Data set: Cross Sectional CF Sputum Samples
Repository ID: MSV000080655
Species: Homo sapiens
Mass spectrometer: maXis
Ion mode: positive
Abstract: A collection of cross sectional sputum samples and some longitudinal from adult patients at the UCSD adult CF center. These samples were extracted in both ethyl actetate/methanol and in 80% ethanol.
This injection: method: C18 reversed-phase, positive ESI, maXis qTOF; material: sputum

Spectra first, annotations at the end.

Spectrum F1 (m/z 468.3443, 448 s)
(57.0862,8)  (84.0813,9)[C5H10N+]  (85.9721,6)  (89.0159,6)  (89.0591,9)  (98.9850,19)[H4O4P+]  (99.0439,7)[C5H7O2+]  (151.1512,6)  (155.0135,8)  (173.0217,8)[C3H10O6P+]  (283.1776,5)  (294.2714,6)  (294.3153,100)[C20H40N+]  (295.3155,30)  (312.3243,17)[C20H42NO+]  (313.3264,7)  (392.2926,6)[C20H43NO4P+ (C3H8O2 lost)]  (466.3287,7)
Spectrum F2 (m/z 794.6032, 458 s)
(86.0993,12)  (104.1064,11)[C5H14NO+]  (124.9995,31)[C2H6O4P+]  (178.1121,13)  (184.0730,100)[C5H15NO4P+]  (185.1850,11)  (186.1222,12)  (331.8114,13)  (352.2515,13)  (487.1646,19)  (497.2053,11)  (572.3500,12)  (590.3377,12)  (605.5550,24)[C42H71NO+•]  (606.5558,24)[C35H77NO4P+]  (653.4557,11)[C37H66O7P+]  (790.5736,11)  (794.6077,15)[C46H85NO7P+ precursor]
Spectrum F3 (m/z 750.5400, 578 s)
(47.0196,12)  (95.0834,18)  (117.0735,11)  (121.1020,19)[C9H13+]  (179.1057,12)[C11H15O2+]  (184.0720,100)[C5H15NO4P+]  (185.0774,28)  (203.1747,18)  (221.1408,11)  (361.2722,70)[C23H37O3+]  (364.2529,12)  (385.2808,13)  (389.3046,26)[C25H41O3+]  (390.2777,19)  (542.4825,12)  (609.5247,19)[C41H69O3+]  (703.4715,18)  (750.5435,15)[C43H77NO7P+ precursor]
Spectrum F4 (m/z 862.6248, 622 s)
(179.1298,10)  (184.0723,13)  (252.2651,11)  (264.2669,85)[C18H34N+]  (265.2698,19)  (282.2788,14)[C18H36NO+]  (491.4887,14)  (502.4990,23)[C34H64NO+]  (503.4974,17)  (520.5078,100)[C34H66NO2+]  (520.5809,11)  (521.5147,64)  (682.5697,10)  (725.5457,10)  (792.5744,10)  (807.5633,9)  (844.6099,18)  (845.6094,23)

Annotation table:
F1 (468.3443): Composition C23H51NO6P+; not identified further.
F2 (794.6032): [M+H]+ of PC O-38:5, C46H84NO7P (rule-based lipid annotation).
F3 (750.5400): Composition C43H77NO7P+; not identified further. Class: Glycerophospholipids. (p = 0.96)
F4 (862.6248): Tentative: Hex2Cer 18:1;O2/16:0 (C46H87NO13, [M+H]+). (dihexosylceramide)
